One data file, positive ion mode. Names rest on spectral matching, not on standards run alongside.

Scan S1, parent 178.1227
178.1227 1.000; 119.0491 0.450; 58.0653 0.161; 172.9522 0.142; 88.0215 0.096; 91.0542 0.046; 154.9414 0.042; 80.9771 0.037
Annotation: Composition C11H16NO+; not identified further. Observed at 12.1 min.
Ranked candidates for C11H16NO [M]+: 0.17 (3-formylphenyl)methyl-trimethylazanium, C[N+](C)(C)Cc1cccc(C=O)c1; 0.17 (2-formylphenyl)methyl-trimethylazanium, C[N+](C)(C)Cc1ccccc1C=O; 0.16 trimethyl(phenacyl)azanium, C[N+](C)(C)CC(=O)c1ccccc1; 0.04 (4-formylphenyl)methyl-trimethylazanium, C[N+](C)(C)Cc1ccc(C=O)cc1; 0.46 none of these
Peak assignments: 178.1227 precursor; 119.0491 C8H7O+ (C3H9N lost); 91.0542 C7H7+ (C4H9NO lost); 58.0653 C3H8N+ (C8H8O lost)

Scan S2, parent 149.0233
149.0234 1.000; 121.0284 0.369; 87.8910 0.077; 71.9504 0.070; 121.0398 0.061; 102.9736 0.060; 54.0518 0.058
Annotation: Composition C8H5O3+; not identified further. Observed at 12.1 min.
Peak assignments: 149.0234 precursor; 121.0284 C7H5O2+ (CO lost)

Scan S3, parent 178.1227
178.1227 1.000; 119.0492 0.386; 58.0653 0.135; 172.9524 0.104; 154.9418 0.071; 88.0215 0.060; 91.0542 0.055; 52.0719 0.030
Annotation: Composition C11H16NO+; not identified further. Observed at 12.0 min.
Ranked candidates for C11H16NO [M]+: 0.17 (3-formylphenyl)methyl-trimethylazanium, C[N+](C)(C)Cc1cccc(C=O)c1; 0.17 (2-formylphenyl)methyl-trimethylazanium, C[N+](C)(C)Cc1ccccc1C=O; 0.16 trimethyl(phenacyl)azanium, C[N+](C)(C)CC(=O)c1ccccc1; 0.04 (4-formylphenyl)methyl-trimethylazanium, C[N+](C)(C)Cc1ccc(C=O)cc1; 0.46 none of these
Peak assignments: 178.1227 precursor; 119.0492 C8H7O+ (C3H9N lost); 91.0542 C7H7+ (C4H9NO lost); 58.0653 C3H8N+ (C8H8O lost)

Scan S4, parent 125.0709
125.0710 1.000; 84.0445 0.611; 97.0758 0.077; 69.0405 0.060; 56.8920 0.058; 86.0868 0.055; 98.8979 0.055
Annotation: Composition C6H9N2O+; not identified further. Observed at 12.1 min.
Peak assignments: 125.0710 precursor; 97.0758 C5H9N2+ (CO lost); 84.0445 C4H6NO+ (C2H3N lost)

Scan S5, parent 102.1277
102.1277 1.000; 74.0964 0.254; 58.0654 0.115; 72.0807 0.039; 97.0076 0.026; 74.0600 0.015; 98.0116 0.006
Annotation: Likely formula C6H15N ([M+H]+, ion C6H16N+). Likely class: Organonitrogen compounds. Observed at 11.8 min.
Ranked candidates for C6H15N [M+H]+: 0.45 Triethylamine, CCN(CC)CC; 0.55 none of these
Peak assignments: 102.1277 precursor; 74.0964 C4H12N+ (C2H4 lost); 72.0807 C4H10N+ (C2H6 lost); 58.0654 C3H8N+ (C3H8 lost)

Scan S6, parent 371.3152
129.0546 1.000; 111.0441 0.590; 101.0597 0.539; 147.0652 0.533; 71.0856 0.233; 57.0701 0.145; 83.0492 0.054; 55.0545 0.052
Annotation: C22H42O4, seen as [M+H]+. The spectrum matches Di(2-ethylhexyl) adipate, CCCCC(CC)COC(=O)CCCCC(=O)OCC(CC)CCCC (MSI level 2). Class: Lipids and lipid-like molecules > Fatty Acyls. Observed at 12.3 min.
Peak assignments: 147.0652 C6H11O4+; 129.0546 C6H9O3+; 111.0441 C6H7O2+; 101.0597 C5H9O2+; 83.0492 C5H7O+; 71.0856 C5H11+; 57.0701 C4H9+ (piece *CCCC); 55.0545 C4H7+

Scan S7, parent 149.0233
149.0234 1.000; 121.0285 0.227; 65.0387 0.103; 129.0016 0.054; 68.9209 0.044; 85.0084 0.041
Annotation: Composition C8H5O3+; not identified further. Observed at 11.8 min.
Peak assignments: 149.0234 precursor; 121.0285 C7H5O2+ (CO lost); 65.0387 C5H5+ (C3O3 lost)

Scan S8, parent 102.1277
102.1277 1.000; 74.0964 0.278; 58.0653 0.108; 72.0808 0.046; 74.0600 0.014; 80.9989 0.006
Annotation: Likely formula C6H15N ([M+H]+, ion C6H16N+). Likely class: Organonitrogen compounds. Observed at 12.4 min.
Ranked candidates for C6H15N [M+H]+: 0.45 Triethylamine, CCN(CC)CC; 0.55 none of these
Peak assignments: 102.1277 precursor; 74.0964 C4H12N+ (C2H4 lost); 72.0808 C4H10N+ (C2H6 lost); 58.0653 C3H8N+ (C3H8 lost)

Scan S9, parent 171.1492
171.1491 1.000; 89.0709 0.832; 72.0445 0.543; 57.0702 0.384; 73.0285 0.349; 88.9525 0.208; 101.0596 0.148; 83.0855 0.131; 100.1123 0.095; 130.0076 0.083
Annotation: Likely formula C9H18N2O ([M+H]+, ion C9H19N2O+). Observed at 11.9 min.
Ranked candidates for C9H18N2O [M+H]+: 0.35 3-Cyclohexyl-1,1-dimethylurea, CN(C)C(=O)NC1CCCCC1; 0.65 none of these
Peak assignments: 171.1491 precursor; 100.1123 C6H14N+ (C3H5NO lost); 89.0709 C3H9N2O+ (C6H10 lost); 83.0855 C6H11+ (C3H8N2O lost); 72.0445 C3H6NO+ (C6H13N lost); 57.0702 C4H9+ (C5H10N2O lost)

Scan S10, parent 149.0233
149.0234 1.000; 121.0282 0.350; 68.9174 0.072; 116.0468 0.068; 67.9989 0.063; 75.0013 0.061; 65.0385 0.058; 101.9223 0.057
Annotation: Composition C8H5O3+; not identified further. Observed at 12.0 min.
Peak assignments: 149.0234 precursor; 121.0282 C7H5O2+ (CO lost); 65.0385 C5H5+ (C3O3 lost)

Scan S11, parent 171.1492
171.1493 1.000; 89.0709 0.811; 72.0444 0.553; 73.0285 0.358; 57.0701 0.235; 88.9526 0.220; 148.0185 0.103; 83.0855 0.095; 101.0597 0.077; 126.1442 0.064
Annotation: Likely formula C9H18N2O ([M+H]+, ion C9H19N2O+). Observed at 11.7 min.
Ranked candidates for C9H18N2O [M+H]+: 0.35 3-Cyclohexyl-1,1-dimethylurea, CN(C)C(=O)NC1CCCCC1; 0.65 none of these
Peak assignments: 171.1493 precursor; 89.0709 C3H9N2O+ (C6H10 lost); 83.0855 C6H11+ (C3H8N2O lost); 72.0444 C3H6NO+ (C6H13N lost); 57.0701 C4H9+ (C5H10N2O lost)

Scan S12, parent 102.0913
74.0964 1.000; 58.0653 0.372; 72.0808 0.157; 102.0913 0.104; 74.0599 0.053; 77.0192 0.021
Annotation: Composition C5H12NO+; not identified further. Observed at 12.1 min.
Peak assignments: 102.0913 precursor; 74.0964 C4H12N+ (CO lost); 74.0599 C3H8NO+ (C2H4 lost); 72.0808 C4H10N+ (CH2O lost); 58.0653 C3H8N+ (C2H4O lost)

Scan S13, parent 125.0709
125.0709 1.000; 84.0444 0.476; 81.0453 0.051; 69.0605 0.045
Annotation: Composition C6H9N2O+; not identified further. Observed at 12.4 min.
Peak assignments: 125.0709 precursor; 84.0444 C4H6NO+ (C2H3N lost); 81.0453 C4H5N2+ (C2H4O lost)

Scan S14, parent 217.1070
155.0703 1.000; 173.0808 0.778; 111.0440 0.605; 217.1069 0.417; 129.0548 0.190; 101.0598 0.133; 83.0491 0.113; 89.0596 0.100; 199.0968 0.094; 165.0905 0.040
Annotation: Composition C10H17O5+; not identified further. Observed at 12.0 min.
Peak assignments: 217.1069 precursor; 199.0968 C10H15O4+ (H2O lost); 173.0808 C8H13O4+ (C2H4O lost); 155.0703 C8H11O3+ (C2H6O2 lost); 129.0548 C6H9O3+ (C4H8O2 lost); 111.0440 C6H7O2+ (C4H10O3 lost); 101.0598 C5H9O2+ (C5H8O3 lost); 89.0596 C4H9O2+ (C6H8O3 lost); 83.0491 C5H7O+ (C5H10O4 lost)

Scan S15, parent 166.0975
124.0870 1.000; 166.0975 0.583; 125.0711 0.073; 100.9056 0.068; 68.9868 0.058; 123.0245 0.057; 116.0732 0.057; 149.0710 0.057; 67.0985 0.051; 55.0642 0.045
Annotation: Likely formula C8H11N3O ([M+H]+, ion C8H12N3O+). Observed at 12.4 min.
Ranked candidates for C8H11N3O [M+H]+: 0.06 CC(=O)Nc1nc(N)ccc1C (in silico); 0.05 CC(=O)Nc1cc(C)cc(N)n1 (in silico); 0.04 CC(=O)Nc1ccc(C)c(N)n1 (in silico); 0.85 none of these
Peak assignments: 166.0975 precursor; 149.0710 C8H9N2O+ (NH3 lost); 125.0711 C6H9N2O+ (C2H3N lost); 124.0870 C6H10N3+ (C2H2O lost)

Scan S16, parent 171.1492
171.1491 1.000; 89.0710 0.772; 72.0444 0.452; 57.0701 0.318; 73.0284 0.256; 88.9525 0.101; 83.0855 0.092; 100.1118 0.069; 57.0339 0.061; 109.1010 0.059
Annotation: Likely formula C9H18N2O ([M+H]+, ion C9H19N2O+). Observed at 12.2 min.
Ranked candidates for C9H18N2O [M+H]+: 0.35 3-Cyclohexyl-1,1-dimethylurea, CN(C)C(=O)NC1CCCCC1; 0.65 none of these
Peak assignments: 171.1491 precursor; 109.1010 C8H13+ (CH6N2O lost); 100.1118 C6H14N+ (C3H5NO lost); 89.0710 C3H9N2O+ (C6H10 lost); 83.0855 C6H11+ (C3H8N2O lost); 72.0444 C3H6NO+ (C6H13N lost); 57.0701 C4H9+ (C5H10N2O lost); 57.0339 C3H5O+ (C6H14N2 lost)

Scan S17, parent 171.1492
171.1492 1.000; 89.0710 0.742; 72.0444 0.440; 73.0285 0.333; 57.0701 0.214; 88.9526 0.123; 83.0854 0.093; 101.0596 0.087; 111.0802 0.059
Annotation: Likely formula C9H18N2O ([M+H]+, ion C9H19N2O+). Observed at 12.3 min.
Ranked candidates for C9H18N2O [M+H]+: 0.36 3-Cyclohexyl-1,1-dimethylurea, CN(C)C(=O)NC1CCCCC1; 0.64 none of these
Peak assignments: 171.1492 precursor; 111.0802 C7H11O+ (C2H8N2 lost); 89.0710 C3H9N2O+ (C6H10 lost); 83.0854 C6H11+ (C3H8N2O lost); 72.0444 C3H6NO+ (C6H13N lost); 57.0701 C4H9+ (C5H10N2O lost)

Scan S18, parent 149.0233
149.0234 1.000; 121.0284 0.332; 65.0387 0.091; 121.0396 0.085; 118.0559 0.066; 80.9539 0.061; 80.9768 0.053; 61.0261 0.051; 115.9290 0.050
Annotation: Composition C8H5O3+; not identified further. Observed at 12.3 min.
Peak assignments: 149.0234 precursor; 121.0284 C7H5O2+ (CO lost); 65.0387 C5H5+ (C3O3 lost)

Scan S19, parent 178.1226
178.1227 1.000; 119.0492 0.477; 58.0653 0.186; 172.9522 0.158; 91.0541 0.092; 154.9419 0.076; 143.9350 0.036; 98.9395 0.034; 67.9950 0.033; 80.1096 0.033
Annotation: Composition C11H16NO+; not identified further. Observed at 11.8 min.
Ranked candidates for C11H16NO [M]+: 0.17 (3-formylphenyl)methyl-trimethylazanium, C[N+](C)(C)Cc1cccc(C=O)c1; 0.17 (2-formylphenyl)methyl-trimethylazanium, C[N+](C)(C)Cc1ccccc1C=O; 0.16 trimethyl(phenacyl)azanium, C[N+](C)(C)CC(=O)c1ccccc1; 0.04 (4-formylphenyl)methyl-trimethylazanium, C[N+](C)(C)Cc1ccc(C=O)cc1; 0.46 none of these
Peak assignments: 178.1227 precursor; 119.0492 C8H7O+ (C3H9N lost); 91.0541 C7H7+ (C4H9NO lost); 58.0653 C3H8N+ (C8H8O lost)

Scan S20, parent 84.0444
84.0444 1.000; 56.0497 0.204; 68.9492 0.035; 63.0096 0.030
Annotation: Likely formula C4H5NO ([M+H]+, ion C4H6NO+). Observed at 12.1 min.
Ranked candidates for C4H5NO [M+H]+: 0.07 allyl isocyanate, C=CCN=C=O; 0.05 3-methylideneazetidin-2-one, C=C1CNC1=O; 0.03 3-ethenylaziridin-2-one, C=CC1NC1=O; 0.85 none of these
Peak assignments: 84.0444 precursor; 56.0497 C3H6N+ (CO lost)

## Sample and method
Organism or sample type: Komagataella phaffii
MS platform: Q Exactive HF
Run details: method: HILIC BEH Amide, positive mode, Q Exactive HF, ddMS2
Data set: Komagataella phaffii metabolites BEH Amide 10mM HCOONH4 17min
MassIVE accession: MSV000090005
